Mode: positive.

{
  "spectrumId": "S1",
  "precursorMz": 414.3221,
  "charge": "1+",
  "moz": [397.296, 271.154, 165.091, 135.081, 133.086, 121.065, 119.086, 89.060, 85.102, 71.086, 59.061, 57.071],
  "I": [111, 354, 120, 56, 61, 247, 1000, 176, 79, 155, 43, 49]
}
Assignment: Ion formula C23H44NO5+; adduct and structure open. Retention time: 222 s.
Peaks:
- 397.296 C23H41O5+ loss of NH3
- 271.154 C14H23O5+
- 165.091 C10H13O2+
- 135.081 C9H11O+
- 121.065 C8H9O+
- 119.086 C9H11+
- 85.102 C6H13+
- 71.086 C5H11+
- 57.071 C4H9+

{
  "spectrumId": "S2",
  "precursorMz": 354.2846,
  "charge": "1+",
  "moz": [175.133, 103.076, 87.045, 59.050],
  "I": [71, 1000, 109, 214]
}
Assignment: Likely formula C17H36O6 ([M+NH4]+, ion C17H40NO6+). Likely class: Organooxygen compounds. Retention time: 224 s.
Peaks:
- 175.133 C9H19O3+
- 103.076 C5H11O2+
- 87.045 C4H7O2+
- 59.050 C3H7O+
Candidates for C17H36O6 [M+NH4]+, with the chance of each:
- CCCCOCCOCCOCOCCOCCOCCCC 0.42
- something else 0.58

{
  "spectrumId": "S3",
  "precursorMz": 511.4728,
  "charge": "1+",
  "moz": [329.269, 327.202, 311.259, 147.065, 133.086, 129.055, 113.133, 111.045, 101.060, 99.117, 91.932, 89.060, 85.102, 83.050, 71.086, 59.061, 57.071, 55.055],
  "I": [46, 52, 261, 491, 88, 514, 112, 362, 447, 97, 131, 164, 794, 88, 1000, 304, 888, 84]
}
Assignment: Ion formula C32H63O4+; adduct and structure open. Likely class: Fatty Acyls. Retention time: 225 s.
Peaks:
- 329.269 C19H37O4+
- 311.259 C19H35O3+
- 147.065 C6H11O4+
- 129.055 C6H9O3+
- 113.133 C8H17+
- 111.045 C6H7O2+
- 101.060 C5H9O2+
- 99.117 C7H15+
- 85.102 C6H13+
- 83.050 C5H7O+
- 71.086 C5H11+
- 57.071 C4H9+
- 55.055 C4H7+

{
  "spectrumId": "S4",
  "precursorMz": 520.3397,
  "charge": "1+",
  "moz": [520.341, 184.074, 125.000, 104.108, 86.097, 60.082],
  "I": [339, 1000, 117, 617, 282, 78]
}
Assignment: Level 3: LPC 18:2 | C26H50NO7P | [M+H]+. Retention time: 228 s.
Peaks:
- 520.341 precursor
- 125.000 C2H6O4P+
- 104.108 C5H14NO+
- 86.097 C5H12N+
- 60.082 C3H10N+

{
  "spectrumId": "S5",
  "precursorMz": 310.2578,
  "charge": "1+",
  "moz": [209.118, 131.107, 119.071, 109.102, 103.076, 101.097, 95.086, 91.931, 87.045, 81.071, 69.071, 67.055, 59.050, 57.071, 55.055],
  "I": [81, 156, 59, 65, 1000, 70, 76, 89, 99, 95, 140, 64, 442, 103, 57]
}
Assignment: Likely formula C15H32O5 ([M+NH4]+, ion C15H36NO5+). Likely class: Organooxygen compounds. Retention time: 230 s.
Peaks:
- 131.107 C7H15O2+
- 119.071 C5H11O3+
- 109.102 C8H13+
- 103.076 C5H11O2+
- 101.097 C6H13O+
- 95.086 C7H11+
- 87.045 C4H7O2+
- 81.071 C6H9+
- 69.071 C5H9+
- 67.055 C5H7+
- 59.050 C3H7O+
- 57.071 C4H9+
- 55.055 C4H7+
Candidates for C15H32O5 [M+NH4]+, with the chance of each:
- CCCCOCCOCCOCOCCOCCCC (in silico) 0.19
- something else 0.81

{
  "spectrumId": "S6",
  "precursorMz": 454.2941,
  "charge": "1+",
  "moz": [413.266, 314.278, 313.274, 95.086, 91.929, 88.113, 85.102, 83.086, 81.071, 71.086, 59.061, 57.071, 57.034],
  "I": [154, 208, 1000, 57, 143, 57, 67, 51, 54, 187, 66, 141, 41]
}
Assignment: Level 3: LPE 16:0 | C21H44NO7P | [M+H]+. Retention time: 231 s.
Peaks:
- 413.266 C19H42O7P+ loss of C2H3N
- 313.274 C19H37O3+
- 95.086 C7H11+
- 88.113 C5H14N+
- 85.102 C6H13+
- 83.086 C6H11+
- 81.071 C6H9+
- 71.086 C5H11+
- 57.071 C4H9+
- 57.034 C3H5O+

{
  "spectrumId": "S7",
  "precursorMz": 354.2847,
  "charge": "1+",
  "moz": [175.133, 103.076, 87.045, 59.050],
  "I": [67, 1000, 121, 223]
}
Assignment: Likely formula C17H36O6 ([M+NH4]+, ion C17H40NO6+). Likely class: Organooxygen compounds. Retention time: 232 s.
Peaks:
- 175.133 C9H19O3+
- 103.076 C5H11O2+
- 87.045 C4H7O2+
- 59.050 C3H7O+
Candidates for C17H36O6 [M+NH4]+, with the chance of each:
- CCCCOCCOCCOCOCCOCCOCCCC 0.42
- something else 0.58

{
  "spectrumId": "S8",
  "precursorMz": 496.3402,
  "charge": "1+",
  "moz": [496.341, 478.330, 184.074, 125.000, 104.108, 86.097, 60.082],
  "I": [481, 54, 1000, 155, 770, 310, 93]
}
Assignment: Level 3: LPC 16:0 | C24H50NO7P | [M+H]+. Retention time: 234 s.
Peaks:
- 496.341 precursor
- 478.330 C24H49NO6P+ loss of H2O
- 125.000 C2H6O4P+
- 104.108 C5H14NO+
- 86.097 C5H12N+
- 60.082 C3H10N+

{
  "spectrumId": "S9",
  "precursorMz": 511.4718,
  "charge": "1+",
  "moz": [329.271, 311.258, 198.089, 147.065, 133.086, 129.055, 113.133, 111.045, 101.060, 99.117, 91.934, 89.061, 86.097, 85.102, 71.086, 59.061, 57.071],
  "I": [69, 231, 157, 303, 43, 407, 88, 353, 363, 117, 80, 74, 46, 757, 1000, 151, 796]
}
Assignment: Ion formula C32H63O4+; adduct and structure open. Likely class: Fatty Acyls. Retention time: 234 s.
Peaks:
- 329.271 C19H37O4+
- 311.258 C19H35O3+
- 147.065 C6H11O4+
- 129.055 C6H9O3+
- 113.133 C8H17+
- 111.045 C6H7O2+
- 101.060 C5H9O2+
- 99.117 C7H15+
- 85.102 C6H13+
- 71.086 C5H11+
- 57.071 C4H9+

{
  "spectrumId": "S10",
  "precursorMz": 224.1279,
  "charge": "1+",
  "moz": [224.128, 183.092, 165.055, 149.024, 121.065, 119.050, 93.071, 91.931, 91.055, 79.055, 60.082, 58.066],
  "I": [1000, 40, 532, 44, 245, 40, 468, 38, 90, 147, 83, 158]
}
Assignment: Ion formula C12H18NO3+; adduct and structure open. Retention time: 237 s.
Peaks:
- 224.128 precursor
- 165.055 C9H9O3+ loss of C3H9N
- 121.065 C8H9O+
- 119.050 C8H7O+
- 93.071 C7H9+
- 91.055 C7H7+
- 79.055 C6H7+
- 60.082 C3H10N+
- 58.066 C3H8N+
Candidates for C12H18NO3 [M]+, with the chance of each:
- tyrosine betaine, C[N+](C)(C)C(Cc1ccc(O)cc1)C(=O)O 0.10
- C[N+](C)(C)CC(OC(=O)O)c1ccccc1 (in silico) 0.05
- something else 0.85

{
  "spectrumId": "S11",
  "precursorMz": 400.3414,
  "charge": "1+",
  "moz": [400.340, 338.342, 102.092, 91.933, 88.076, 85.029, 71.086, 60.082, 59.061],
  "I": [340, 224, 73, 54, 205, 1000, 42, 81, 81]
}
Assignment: acylcarnitine; CAR 16:0; C23H45NO4; [M+H]+. Branching and the place of the chain on the backbone are not determined. Retention time: 237 s.
Peaks:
- 400.340 precursor
- 338.342 C22H44NO+ loss of CH2O3
- 102.092 C5H12NO+
- 88.076 C4H10NO+
- 85.029 C4H5O2+
- 71.086 C5H11+
- 60.082 C3H10N+

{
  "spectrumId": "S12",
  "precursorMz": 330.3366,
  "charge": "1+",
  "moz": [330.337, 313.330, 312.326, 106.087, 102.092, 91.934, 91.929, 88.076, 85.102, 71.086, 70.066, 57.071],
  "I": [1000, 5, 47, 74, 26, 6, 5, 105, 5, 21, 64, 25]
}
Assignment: Ion formula C20H44NO2+; adduct and structure open. Retention time: 238 s.
Peaks:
- 330.337 precursor
- 312.326 C20H42NO+ loss of H2O
- 85.102 C6H13+
- 71.086 C5H11+
- 57.071 C4H9+

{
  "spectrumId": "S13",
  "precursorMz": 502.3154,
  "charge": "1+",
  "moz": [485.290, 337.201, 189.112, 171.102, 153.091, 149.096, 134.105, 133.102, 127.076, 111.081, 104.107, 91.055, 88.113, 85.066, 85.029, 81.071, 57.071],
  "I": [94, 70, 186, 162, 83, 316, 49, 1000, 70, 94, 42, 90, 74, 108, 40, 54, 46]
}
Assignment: Ion formula C29H44NO6+; adduct and structure open. Likely class: Benzene and substituted derivatives. Retention time: 238 s.
Peaks:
- 485.290 C29H41O6+ loss of NH3
- 337.201 C19H29O5+
- 189.112 C9H17O4+
- 171.102 C9H15O3+
- 153.091 C9H13O2+
- 149.096 C10H13O+
- 133.102 C10H13+
- 127.076 C7H11O2+
- 111.081 C7H11O+
- 91.055 C7H7+
- 85.066 C5H9O+
- 85.029 C4H5O2+
- 81.071 C6H9+
- 57.071 C4H9+

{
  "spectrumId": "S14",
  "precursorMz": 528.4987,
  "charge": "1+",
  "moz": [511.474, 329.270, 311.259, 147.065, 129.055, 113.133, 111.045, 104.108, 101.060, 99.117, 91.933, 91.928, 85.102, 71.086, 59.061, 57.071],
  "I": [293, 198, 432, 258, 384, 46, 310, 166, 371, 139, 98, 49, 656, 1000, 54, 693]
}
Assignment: Ion formula C32H66NO4+; adduct and structure open. Likely class: Fatty Acyls. Retention time: 238 s.
Peaks:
- 511.474 C32H63O4+ loss of NH3
- 329.270 C19H37O4+
- 147.065 C6H11O4+
- 129.055 C6H9O3+
- 113.133 C8H17+
- 111.045 C6H7O2+
- 101.060 C5H9O2+
- 99.117 C7H15+
- 85.102 C6H13+
- 71.086 C5H11+
- 57.071 C4H9+

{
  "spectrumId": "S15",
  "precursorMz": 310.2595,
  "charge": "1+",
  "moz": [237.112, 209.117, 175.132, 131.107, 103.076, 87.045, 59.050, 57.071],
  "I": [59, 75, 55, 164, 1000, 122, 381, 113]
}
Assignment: Likely formula C15H32O5 ([M+NH4]+, ion C15H36NO5+). Likely class: Organooxygen compounds. Retention time: 240 s.
Peaks:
- 131.107 C7H15O2+
- 103.076 C5H11O2+
- 87.045 C4H7O2+
- 59.050 C3H7O+
- 57.071 C4H9+
Candidates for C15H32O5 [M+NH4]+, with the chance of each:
- CCCCOCCOCCOCOCCOCCCC (in silico) 0.19
- something else 0.81

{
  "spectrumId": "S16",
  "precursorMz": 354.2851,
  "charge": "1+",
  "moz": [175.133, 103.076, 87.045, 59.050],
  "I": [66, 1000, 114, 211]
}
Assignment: Likely formula C17H36O6 ([M+NH4]+, ion C17H40NO6+). Likely class: Organooxygen compounds. Retention time: 242 s.
Peaks:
- 175.133 C9H19O3+
- 103.076 C5H11O2+
- 87.045 C4H7O2+
- 59.050 C3H7O+
Candidates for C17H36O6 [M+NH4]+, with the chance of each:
- CCCCOCCOCCOCOCCOCCOCCCC 0.42
- something else 0.58

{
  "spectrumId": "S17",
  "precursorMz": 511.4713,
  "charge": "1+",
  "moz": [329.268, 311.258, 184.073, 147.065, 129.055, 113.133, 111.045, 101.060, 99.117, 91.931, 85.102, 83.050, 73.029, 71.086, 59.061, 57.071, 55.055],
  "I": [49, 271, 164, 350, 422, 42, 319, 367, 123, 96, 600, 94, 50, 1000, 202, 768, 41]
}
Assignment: Ion formula C32H63O4+; adduct and structure open. Likely class: Fatty Acyls. Retention time: 243 s.
Peaks:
- 329.268 C19H37O4+
- 311.258 C19H35O3+
- 147.065 C6H11O4+
- 129.055 C6H9O3+
- 113.133 C8H17+
- 111.045 C6H7O2+
- 101.060 C5H9O2+
- 99.117 C7H15+
- 85.102 C6H13+
- 83.050 C5H7O+
- 73.029 C3H5O2+
- 71.086 C5H11+
- 57.071 C4H9+
- 55.055 C4H7+

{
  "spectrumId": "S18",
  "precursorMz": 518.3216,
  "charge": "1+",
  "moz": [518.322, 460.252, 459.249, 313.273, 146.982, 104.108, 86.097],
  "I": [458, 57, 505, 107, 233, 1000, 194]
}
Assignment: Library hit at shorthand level: LPC 16:0 | C24H50NO7P | [M+Na]+. Class: lysophosphatidylcholine. Retention time: 245 s.
Peaks:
- 518.322 precursor
- 459.249 C21H41NaO7P+ loss of C3H9N
- 313.273 C19H37O3+
- 146.982 C2H5NaO4P+
- 104.108 C5H14NO+
- 86.097 C5H12N+

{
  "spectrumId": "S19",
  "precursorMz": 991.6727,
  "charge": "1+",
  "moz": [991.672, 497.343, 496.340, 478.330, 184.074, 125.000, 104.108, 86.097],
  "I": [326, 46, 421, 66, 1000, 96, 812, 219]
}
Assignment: Ion formula C48H101N2O14P2+; adduct and structure open. Likely class: Glycerophospholipids. Retention time: 245 s.
Peaks:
- 991.672 precursor
- 478.330 C24H49NO6P+
- 104.108 C5H14NO+
- 86.097 C5H12N+

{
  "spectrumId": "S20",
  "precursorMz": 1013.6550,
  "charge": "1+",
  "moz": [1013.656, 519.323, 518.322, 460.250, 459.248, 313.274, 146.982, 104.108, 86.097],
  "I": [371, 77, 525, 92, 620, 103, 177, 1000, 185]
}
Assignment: Ion formula C48H100N2NaO14P2+; adduct and structure open. Likely class: Glycerophospholipids. Retention time: 245 s.
Peaks:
- 1013.656 precursor
- 104.108 C5H14NO+
- 86.097 C5H12N+

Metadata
Organism: Homo sapiens
MS platform: Q-Exactive
Preparation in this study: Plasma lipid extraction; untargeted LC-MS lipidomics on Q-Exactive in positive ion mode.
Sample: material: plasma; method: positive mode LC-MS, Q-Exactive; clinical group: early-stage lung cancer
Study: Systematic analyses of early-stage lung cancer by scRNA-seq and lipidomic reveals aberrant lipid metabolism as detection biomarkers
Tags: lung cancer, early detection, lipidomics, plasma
